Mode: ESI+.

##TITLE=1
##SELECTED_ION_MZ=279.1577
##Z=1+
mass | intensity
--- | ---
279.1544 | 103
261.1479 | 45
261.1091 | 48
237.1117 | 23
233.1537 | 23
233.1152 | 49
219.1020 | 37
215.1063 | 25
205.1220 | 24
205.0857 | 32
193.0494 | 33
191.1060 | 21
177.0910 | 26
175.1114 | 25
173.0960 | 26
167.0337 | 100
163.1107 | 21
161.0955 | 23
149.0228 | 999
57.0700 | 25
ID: Likely formula C16H22O4 ([M+H]+, ion C16H23O4+). Observed at 0.0 min.
Peaks:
- 261.1479 C16H21O3+ (H2O lost)
- 167.0337 C8H7O4+ (C8H16 lost)
- 149.0228 C8H5O3+ (C8H18O lost)
Ranked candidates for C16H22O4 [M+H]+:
- 0.10 Dibutyl phthalate, CCCCOC(=O)c1ccccc1C(=O)OCCCC
- 0.04 MEHP, CCCCC(CC)COC(=O)c1ccccc1C(=O)O
- 0.04 Diisobutyl phthalate, CC(C)COC(=O)c1ccccc1C(=O)OCC(C)C
- 0.82 not listed

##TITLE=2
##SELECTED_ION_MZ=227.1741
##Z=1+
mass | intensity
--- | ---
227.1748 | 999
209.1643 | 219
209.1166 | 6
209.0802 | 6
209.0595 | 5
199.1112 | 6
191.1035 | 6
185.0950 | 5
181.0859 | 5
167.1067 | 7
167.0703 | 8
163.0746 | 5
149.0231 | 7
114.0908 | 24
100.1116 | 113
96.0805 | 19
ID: Composition C12H23N2O2+; not identified further. Observed at 0.1 min.
Peaks:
- 227.1748 C12H23N2O2+ (precursor)
- 209.1643 C12H21N2O+ (H2O lost)
- 114.0908 C6H12NO+ (C6H11NO lost)
- 100.1116 C6H14N+ (C6H9NO2 lost)
- 96.0805 C6H10N+ (C6H13NO2 lost)

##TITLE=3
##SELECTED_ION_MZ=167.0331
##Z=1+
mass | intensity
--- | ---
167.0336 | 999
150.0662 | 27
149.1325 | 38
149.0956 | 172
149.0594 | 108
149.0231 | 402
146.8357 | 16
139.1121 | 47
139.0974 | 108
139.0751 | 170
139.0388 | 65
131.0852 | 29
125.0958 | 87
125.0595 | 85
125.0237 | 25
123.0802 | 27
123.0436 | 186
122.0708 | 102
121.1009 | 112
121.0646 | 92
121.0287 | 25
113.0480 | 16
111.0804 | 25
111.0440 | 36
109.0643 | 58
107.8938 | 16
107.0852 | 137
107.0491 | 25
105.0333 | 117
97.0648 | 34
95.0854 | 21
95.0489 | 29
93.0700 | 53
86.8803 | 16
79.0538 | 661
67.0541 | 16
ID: Likely formula C8H6O4 ([M+H]+, ion C8H7O4+). Observed at 0.4 min.
Peaks:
- 167.0336 C8H7O4+ (precursor)
- 149.0231 C8H5O3+ (H2O lost)
- 139.0388 C7H7O3+ (CO lost)
- 123.0436 C7H7O2+ (CO2 lost)
- 111.0440 C6H7O2+ (C2O2 lost)
- 105.0333 C7H5O+ (CH2O3 lost)
- 95.0489 C6H7O+ (C2O3 lost)
- 79.0538 C6H7+ (C2O4 lost)
Ranked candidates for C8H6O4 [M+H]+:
- 0.10 Terephthalic acid, O=C(O)c1ccc(C(=O)O)cc1
- 0.90 not listed

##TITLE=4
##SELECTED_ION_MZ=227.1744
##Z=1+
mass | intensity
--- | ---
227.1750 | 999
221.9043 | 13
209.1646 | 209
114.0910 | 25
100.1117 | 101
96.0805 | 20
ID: Likely formula C12H22N2O2 ([M+H]+, ion C12H23N2O2+). Observed at 0.5 min.
Peaks:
- 227.1750 C12H23N2O2+ (precursor)
- 209.1646 C12H21N2O+ (H2O lost)
- 114.0910 C6H12NO+ (C6H11NO lost)
- 100.1117 C6H14N+ (C6H9NO2 lost)
- 96.0805 C6H10N+ (C6H13NO2 lost)
Ranked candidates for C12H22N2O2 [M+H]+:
- 0.25 1,8-diazacyclotetradeca-7,14-diene-7,14-diol, OC1=NCCCCCC(O)=NCCCCC1
- 0.11 1,8-diazacyclotetradecane-2,7-dione, O=C1CCCCC(=O)NCCCCCCN1
- 0.06 6-(3,4,5,6-tetrahydro-2H-azepin-7-ylamino)hexanoic acid, O=C(O)CCCCCNC1=NCCCCC1
- 0.58 not listed

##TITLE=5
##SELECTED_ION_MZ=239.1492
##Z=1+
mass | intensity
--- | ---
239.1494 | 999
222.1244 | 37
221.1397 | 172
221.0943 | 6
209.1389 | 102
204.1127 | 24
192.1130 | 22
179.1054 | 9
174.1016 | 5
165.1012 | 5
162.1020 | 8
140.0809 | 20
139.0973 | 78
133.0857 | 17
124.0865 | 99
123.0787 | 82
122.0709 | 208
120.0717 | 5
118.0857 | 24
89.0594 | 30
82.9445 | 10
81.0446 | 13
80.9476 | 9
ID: Composition C11H19N4O2+; not identified further. Observed at 0.7 min.
Peaks:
- 239.1494 C11H19N4O2+ (precursor)
- 209.1389 C10H17N4O+ (CH2O lost)
- 204.1127 C11H14N3O+ (H2O + NH3 lost)
- 192.1130 C10H14N3O+ (CH5NO lost)
- 140.0809 C6H10N3O+ (C5H9NO lost)
- 139.0973 C6H11N4+ (C5H8O2 lost)
- 124.0865 C6H10N3+ (C5H9NO2 lost)
- 123.0787 C6H9N3+•
- 122.0709 C6H8N3+ (C5H11NO2 lost)
- 118.0857 C5H12NO2+ (C6H7N3 lost)
- 81.0446 C4H5N2+ (C7H14N2O2 lost)

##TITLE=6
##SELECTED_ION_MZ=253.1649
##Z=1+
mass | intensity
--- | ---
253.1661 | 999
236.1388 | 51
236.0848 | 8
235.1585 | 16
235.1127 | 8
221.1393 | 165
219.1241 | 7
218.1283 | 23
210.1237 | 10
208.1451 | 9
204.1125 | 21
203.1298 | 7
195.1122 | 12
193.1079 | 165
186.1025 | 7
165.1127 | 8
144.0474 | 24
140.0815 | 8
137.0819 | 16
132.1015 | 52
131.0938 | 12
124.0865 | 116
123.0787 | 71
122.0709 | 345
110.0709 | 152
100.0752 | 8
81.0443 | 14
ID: Composition C12H21N4O2+; not identified further. Observed at 0.7 min.
Peaks:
- 253.1661 C12H21N4O2+ (precursor)
- 236.1388 C12H18N3O2+ (NH3 lost)
- 218.1283 C12H16N3O+ (H2O + NH3 lost)
- 204.1125 C11H14N3O+ (CH7NO lost)
- 193.1079 C9H13N4O+ (C3H8O lost)
- 137.0819 C6H9N4+ (C6H12O2 lost)
- 132.1015 C6H14NO2+ (C6H7N3 lost)
- 124.0865 C6H10N3+ (C6H11NO2 lost)
- 123.0787 C6H9N3+•
- 122.0709 C6H8N3+ (C6H13NO2 lost)
- 110.0709 C5H8N3+ (C7H13NO2 lost)
- 81.0443 C4H5N2+ (C8H16N2O2 lost)

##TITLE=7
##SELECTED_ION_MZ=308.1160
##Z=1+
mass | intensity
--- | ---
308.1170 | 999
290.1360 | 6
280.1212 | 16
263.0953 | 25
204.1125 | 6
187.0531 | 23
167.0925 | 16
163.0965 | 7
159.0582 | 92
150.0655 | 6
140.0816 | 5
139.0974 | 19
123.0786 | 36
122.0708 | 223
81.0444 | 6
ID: Composition C13H18N5O2S+; not identified further. Observed at 0.8 min.
Peaks:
- 308.1170 C13H18N5O2S+ (precursor)
- 280.1212 C12H18N5OS+ (CO lost)
- 263.0953 C12H15N4OS+ (CH3NO lost)
- 187.0531 C7H11N2O2S+ (C6H7N3 lost)
- 167.0925 C7H11N4O+ (C6H7NOS lost)
- 159.0582 C6H11N2OS+ (C7H7N3O lost)
- 139.0974 C6H11N4+ (C7H7NO2S lost)
- 123.0786 C6H9N3+•
- 122.0708 C6H8N3+ (C7H10N2O2S lost)

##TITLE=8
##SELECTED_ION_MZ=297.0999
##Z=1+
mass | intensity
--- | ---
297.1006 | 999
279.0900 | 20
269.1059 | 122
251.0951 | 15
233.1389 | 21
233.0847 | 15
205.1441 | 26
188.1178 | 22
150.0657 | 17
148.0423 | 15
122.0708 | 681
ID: Composition C12H17N4O3S+; not identified further. Observed at 0.9 min.
Peaks:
- 297.1006 C12H17N4O3S+ (precursor)
- 269.1059 C11H17N4O2S+ (CO lost)
- 122.0708 C6H8N3+ (C6H9NO3S lost)

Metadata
Source given for the study: environmental samples
Instrument: LTQ Orbitrap Elite
Run details: extract: solid phase extraction, PPL 200 mg; material: bulk seawater dissolved organic matter
Dataset: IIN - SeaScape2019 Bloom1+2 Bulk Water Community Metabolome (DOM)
